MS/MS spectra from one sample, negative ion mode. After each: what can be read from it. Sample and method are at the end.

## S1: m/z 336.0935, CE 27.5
59.0139|3; 61.9883|100; 71.0138|3; 87.0087|5 "C3H3O3-"; 115.0037|12 "C4H3O4-"; 135.0450|2; 175.0246|28 "C6H7O6-"
Which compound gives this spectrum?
Precursor ion composition C12H18NO10-; no structure assigned.

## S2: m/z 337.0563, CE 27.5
59.0137|3; 61.9883|6; 71.0138|5 "C3H3O2-"; 85.0294|6 "C4H5O2-"; 113.0244|6 "C5H5O3-"; 133.0294|20 "C8H5O2-"; 135.0451|5 "C8H7O2-"; 161.0243|100 "C9H5O3-"; 162.0277|5; 175.0246|2; 179.0350|2; 337.0560|21 "C15H13O9- precursor"
What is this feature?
C15H13O9-; most likely C15H14O9 as [M-H]-. No structure assigned.
Candidates for C15H14O9 [M-H]-, with the chance of each: O=C(C=Cc1ccc(O)c(O)c1)OC1C(=O)OC(C(O)CO)C1=O (0.13); O=C(C=Cc1ccc(O)c(O)c1)OC1C(=O)C(=O)OC1C(O)CO (0.12); not listed (0.75)

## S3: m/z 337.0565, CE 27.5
59.0138|5 "C2H3O2-"; 71.0138|5 "C3H3O2-"; 85.0294|7 "C4H5O2-"; 87.0088|2; 113.0245|7 "C5H5O3-"; 133.0295|21 "C8H5O2-"; 135.0452|5 "C8H7O2-"; 161.0243|100 "C9H5O3-"; 162.0277|5; 175.0246|2; 179.0348|2; 337.0562|21 "C15H13O9- precursor"
Which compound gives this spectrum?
C15H13O9-; most likely C15H14O9 as [M-H]-. No structure assigned.
Candidates for C15H14O9 [M-H]-, with the chance of each: O=C(C=Cc1ccc(O)c(O)c1)OC1C(=O)OC(C(O)CO)C1=O (0.13); O=C(C=Cc1ccc(O)c(O)c1)OC1C(=O)C(=O)OC1C(O)CO (0.12); not listed (0.75)

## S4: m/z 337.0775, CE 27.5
59.0138|6 "C2H3O2-"; 68.9984|2 "C3HO2-"; 69.0345|2 "C4H5O-"; 71.0138|5 "C3H3O2-"; 73.0294|2 "C3H5O2-"; 75.0086|1 "C2H3O3-"; 83.0136|2 "C4H3O2-"; 85.0295|7 "C4H5O2-"; 87.0087|11 "C3H3O3-"; 89.0245|2 "C3H5O3-"; 95.0138|1 "C5H3O2-"; 99.0088|5 "C4H3O3-"; 101.0244|3 "C4H5O3-"; 111.0087|2 "C5H3O3-"; 113.0244|8 "C5H5O3-"; 113.9958|14 "C4H2O4-•"; 115.0037|20 "C4H3O4-"; 127.0038|2 "C5H3O4-"; 139.0034|1; 139.0400|1; 146.0460|1; 157.0143|4 "C6H5O5-"; 157.0501|2; 169.0138|1 "C7H5O5-"; 174.0168|16 "C6H6O6-•"; 175.0248|3; 277.0564|15 "C10H13O9- (loss of C2H4O2)"; 337.0774|100 "C12H17O11- precursor"
What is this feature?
ascorbyl glucoside, C12H18O11, [M-H]-, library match (level 2). SMILES O=C1OC(C(O)CO)C(O)=C1OC1OC(CO)C(O)C(O)C1O Isomers are not excluded.

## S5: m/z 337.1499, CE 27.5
58.0057|3; 59.0138|73 "C2H3O2-"; 71.0138|40 "C3H3O2-"; 72.9930|3 "C2HO3-"; 83.0138|4 "C4H3O2-"; 85.0295|8 "C4H5O2-"; 87.0086|5 "C3H3O3-"; 89.0244|43 "C3H5O3-"; 95.0139|4 "C5H3O2-"; 99.0087|4 "C4H3O3-"; 101.0244|28 "C4H5O3-"; 109.0295|4 "C6H5O2-"; 113.0245|18 "C5H5O3-"; 115.0037|6 "C4H3O4-"; 119.0350|21 "C4H7O4-"; 133.0292|2; 147.0449|2; 149.0607|25 "C9H9O2-"; 161.0243|7 "C9H5O3-"; 175.0246|5 "C6H7O6-"; 175.0399|3 "C10H7O3-"; 177.0195|6 "C9H5O4-"; 179.0560|2; 193.0502|4; 219.0296|6; 233.0458|5; 237.0401|10; 337.1501|100 "C14H25O9- precursor"
Best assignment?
Ion formula C14H25O9-; adduct and structure open.

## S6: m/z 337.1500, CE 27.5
58.0058|3; 59.0138|76 "C2H3O2-"; 71.0138|41 "C3H3O2-"; 72.9930|3; 83.0138|3; 85.0295|7 "C4H5O2-"; 87.0086|4 "C3H3O3-"; 89.0244|37 "C3H5O3-"; 95.0138|2; 99.0086|4 "C4H3O3-"; 101.0244|25 "C4H5O3-"; 109.0294|3; 113.0245|13 "C5H5O3-"; 115.0036|5 "C4H3O4-"; 119.0350|19 "C4H7O4-"; 133.0295|2; 147.0452|2; 149.0607|20 "C9H9O2-"; 161.0243|7 "C9H5O3-"; 175.0244|4 "C6H7O6-"; 175.0399|4 "C10H7O3-"; 177.0191|5 "C9H5O4-"; 193.0502|3; 219.0302|5; 233.0455|5; 237.0401|9; 277.0358|3; 337.1502|100 "C14H25O9- precursor"
Best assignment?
Ion formula C14H25O9-; adduct and structure open.

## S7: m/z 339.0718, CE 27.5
91.0189|49; 109.0295|14 "C6H5O2-"; 135.0088|100; 136.0116|4; 137.0243|3; 153.0193|59 "C7H5O4-"; 154.0227|3; 339.0717|33 "C15H15O9- precursor"
What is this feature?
C15H15O9-; most likely C15H16O9 as [M-H]-. No structure assigned.

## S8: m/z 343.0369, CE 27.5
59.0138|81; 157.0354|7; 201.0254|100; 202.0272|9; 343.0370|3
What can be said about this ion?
Unassigned.

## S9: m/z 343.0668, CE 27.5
65.0032|4 "C4HO-"; 81.0345|4 "C5H5O-"; 83.0138|8 "C4H3O2-"; 93.0346|2; 108.0215|4; 109.0295|13 "C6H5O2-"; 111.0087|9 "C5H3O3-"; 124.0166|3; 125.0242|2; 135.0446|3; 136.9881|7; 137.0243|4 "C7H5O3-"; 139.0036|8; 153.0192|69 "C7H5O4-"; 154.0221|3; 166.0270|2; 167.0348|4; 181.0142|100 "C8H5O5-"; 182.0181|4; 183.0295|4 "C8H7O5-"; 194.0215|3; 195.0297|14 "C9H7O5-"; 223.0243|4 "C10H7O6-"; 226.0632|4; 227.0714|5; 255.1024|24; 256.1057|3; 343.0650|12 "C14H15O10- precursor"
Best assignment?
C14H15O10-; most likely C14H16O10 as [M-H]-. No structure assigned.

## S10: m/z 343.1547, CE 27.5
59.0136|2 "C2H3O2-"; 69.9340|3; 124.9318|1; 215.0347|1; 230.0579|5; 243.0651|4; 244.0731|2; 245.0817|10 "C14H13O4- (loss of C6H10O)"; 255.0660|39 "C15H11O4- (loss of C5H12O)"; 256.0694|4; 257.0818|7 "C15H13O4- (loss of C5H10O)"; 258.0890|4; 269.0821|1; 271.0975|6 "C16H15O4- (loss of C4H8O)"; 283.0981|1; 284.1047|6 "C17H16O4-•"; 285.0792|1; 285.1123|3; 299.1287|34 "C18H19O4- (loss of C2H4O)"; 300.1340|7; 343.1546|100 "C20H23O5- precursor"
What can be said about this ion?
C20H23O5-; most likely C20H24O5 as [M-H]-. No structure assigned.
Candidates for C20H24O5 [M-H]-, with the chance of each: CC(O)Cc1cc2c(c(O)c1O)C1(C)CCC3(C)OC3(C)C1=CC2=O (0.28); CC1Cc2c(O)c3c(c(O)c2O1)C1(C)CCC(O)C(C)(C)C1=CC3=O (in silico) (0.07); not listed (0.65)

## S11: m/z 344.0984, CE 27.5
59.0138|2; 61.9883|3; 83.0138|4; 111.0088|2; 137.0245|6 "C7H5O3-"; 139.0045|3; 141.0193|5 "C6H5O4-"; 153.0189|3; 165.0193|8 "C8H5O4-"; 181.0143|5 "C8H5O5-"; 182.0220|79 "C8H6O5-•"; 183.0296|100 "C8H7O5-"; 209.0816|12 "C11H13O4-"; 237.0771|9 "C12H13O5-"; 281.1028|32
Which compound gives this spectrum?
Best ion formula, uncertain: C14H18NO9-.

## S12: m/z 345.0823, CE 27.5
71.0502|8 "C4H7O-"; 83.0138|2; 95.0501|2; 97.0294|12 "C5H5O2-"; 139.0401|100 "C7H7O3-"; 140.0431|4; 163.0399|3; 183.0298|2; 345.0823|10 "C14H17O10- precursor"
Best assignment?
C14H17O10-; most likely C14H18O10 as [M-H]-. No structure assigned.

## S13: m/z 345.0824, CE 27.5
61.9883|5; 71.0502|7; 78.9590|4; 95.0503|5 "C6H7O-"; 97.0295|19 "C5H5O2-"; 137.0245|2 "C7H5O3-"; 139.0401|100 "C7H7O3-"; 140.0435|5; 165.0192|13 "C8H5O4-"; 183.0299|6 "C8H7O5-"; 211.0015|2; 309.1196|2; 345.0821|32 "C14H17O10- precursor"
What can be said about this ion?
Level 3: related to the [M-H]- ion of Phloracetophenone 4'-O-glucoside, CC(=O)c1c(O)cc(OC2OC(CO)C(O)C(O)C2O)cc1O, with +O (+15.9949 Da). Formula C14H18O10, [M-H]-. The scaffold is a hypothesis.

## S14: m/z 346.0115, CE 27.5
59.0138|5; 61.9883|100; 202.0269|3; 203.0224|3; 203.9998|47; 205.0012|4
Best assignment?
Unassigned.

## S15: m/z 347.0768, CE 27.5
59.0138|5 "C2H3O2-"; 71.0139|3; 81.0346|5 "C5H5O-"; 83.0138|8 "C4H3O2-"; 101.0243|4; 109.0294|6 "C6H5O2-"; 123.0453|28 "C7H7O2-"; 125.0244|5 "C6H5O3-"; 135.0453|34 "C8H7O2-"; 149.0607|3; 167.0349|100 "C8H7O4-"; 168.0384|5; 175.0762|2; 179.0351|4; 193.0504|16 "C10H9O4-"; 347.0785|13 "C17H15O8- precursor"
Annotation?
C17H15O8-; most likely C17H16O8 as [M-H]-. No structure assigned.

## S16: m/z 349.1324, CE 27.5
58.9960|14 "C2H3S-"; 59.0138|2; 102.9859|100 "C3H3O2S-"; 120.9965|5 "C3H5O3S-"; 141.0921|2; 163.0069|8 "C5H7O4S-"
What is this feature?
C15H25O7S- fits the precursor and fragments; [M-H]- of C15H26O7S. Structure not assigned.

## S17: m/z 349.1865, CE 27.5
58.0058|1; 59.0138|27 "C2H3O2-"; 61.9882|2; 71.0138|16 "C3H3O2-"; 72.9930|3 "C2HO3-"; 73.0294|1; 83.0139|2; 85.0295|3 "C4H5O2-"; 87.0088|1; 89.0244|14 "C3H5O3-"; 95.0138|1; 101.0243|11 "C4H5O3-"; 113.0245|6 "C5H5O3-"; 119.0349|5 "C4H7O4-"; 135.0448|2; 141.1285|24 "C9H17O-"; 142.1323|1; 161.0247|1; 169.1231|6 "C10H17O2-"; 171.1385|1; 183.1388|2; 187.1338|50 "C10H19O3-"; 188.1367|3; 229.1441|1; 305.1224|2; 349.1864|100 "C16H29O8- precursor"
Best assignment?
C16H29O8-; most likely C16H30O8 as [M-H]-. No structure assigned.
Candidates for C16H30O8 [M-H]-, with the chance of each: CCCCCCCCC(OC1OC(CO)C(O)C(O)C1O)C(=O)O (in silico) (0.16); not listed (0.84)

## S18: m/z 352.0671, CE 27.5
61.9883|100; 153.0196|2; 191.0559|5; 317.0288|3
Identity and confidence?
Formula only (level 4): ion C15H14NO9-; adduct uncertain.

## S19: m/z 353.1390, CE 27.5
59.0137|7 "C2H3O2-"; 61.9883|2; 70.9999|5; 183.0119|4; 191.0559|3; 254.0586|6; 255.0656|3; 279.0659|5 "C17H11O4- (loss of C4H10O)"; 281.0460|3; 283.0610|5 "C16H11O5- (loss of C5H10)"; 291.0659|73 "C18H11O4- (loss of C3H10O)"; 292.0706|14; 305.0818|4; 306.0905|3; 309.1120|12; 335.1286|100 "C21H19O4- (loss of H2O)"; 336.1320|14; 353.1392|84 "C21H21O5- precursor"
Identity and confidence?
C21H21O5-; most likely C21H22O5 as [M-H]-. No structure assigned.

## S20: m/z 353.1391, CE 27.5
59.0138|6 "C2H3O2-"; 61.9882|2; 191.0555|3; 209.0602|2; 225.0549|3; 237.0555|7 "C15H9O3-"; 243.0673|3 "C14H11O4-"; 254.0586|4; 255.0664|17 "C15H11O4- (loss of C6H10O)"; 279.0650|2; 281.0454|39 "C16H9O5- (loss of C5H12)"; 282.0484|3; 283.0610|83 "C16H11O5- (loss of C5H10)"; 284.0646|8; 291.0659|33 "C18H11O4- (loss of C3H10O)"; 292.0711|5; 305.0825|2; 309.1140|2; 335.1286|48 "C21H19O4- (loss of H2O)"; 336.1317|4; 353.1393|100 "C21H21O5- precursor"
Best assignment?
C21H21O5-; most likely C21H22O5 as [M-H]-. No structure assigned.

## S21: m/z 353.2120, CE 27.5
79.9574|2; 96.9601|16; 163.1128|88 "C11H15O-"; 164.1161|6; 177.0920|67 "C11H13O2-"; 178.0954|5; 353.2111|100 "C23H29O3- precursor"
Best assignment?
C23H29O3-; most likely C23H30O3 as [M-H]-. No structure assigned. Class: Benzene and substituted derivatives.
Candidates for C23H30O3 [M-H]-, with the chance of each: Cc1cc(Cc2cc(C)cc(C(C)(C)C=O)c2O)c(O)c(C(C)(C)C)c1 (in silico) (0.10); Cc1cc(C(C)(C)C)cc(Cc2cc(C(C)(C)C)cc(C=O)c2O)c1O (0.09); Cc1cc(Cc2cc(C=O)cc(C(C)(C)C)c2O)c(O)c(C(C)(C)C)c1 (in silico) (0.04); bis(3-tert-butyl-2-hydroxy-5-methylphenyl)methanone, Cc1cc(C(=O)c2cc(C)cc(C(C)(C)C)c2O)c(O)c(C(C)(C)C)c1 (0.03); not listed (0.74)

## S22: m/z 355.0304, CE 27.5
70.0916|3; 75.0087|9 "C2H3O3-"; 83.0138|14 "C4H3O2-"; 93.0347|3; 107.0141|7; 125.0246|6 "C6H5O3-"; 135.0299|22; 153.0192|9 "C7H5O4-"; 165.0190|6 "C8H5O4-"; 167.0350|7 "C8H7O4-"; 177.0194|9 "C9H5O4-"; 178.9987|7; 179.0349|4; 181.0145|7 "C8H5O5-"; 193.0139|5 "C9H5O5-"; 195.0297|36 "C9H7O5-"; 205.0141|7; 209.0092|9 "C9H5O6-"; 219.0290|5; 221.0095|4; 223.0246|100 "C10H7O6-"; 224.0284|7; 237.0042|4; 237.0403|5 "C11H9O6-"; 255.0507|5 "C11H11O7- (loss of C3O4)"; 265.0350|5 "C12H9O7- (loss of C2H2O4)"; 283.0456|11 "C12H11O8- (loss of C2O3)"; 355.0303|17 "C14H11O11- precursor"
Best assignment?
C14H11O11-; most likely C14H12O11 as [M-H]-. No structure assigned.

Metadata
Organism listed for the study: Pleuropterus multiflorus
Acquired on: Q Exactive
Project: Reference metabolome of Pleuropterus multiflorus, several tissues, redundant spectra removed
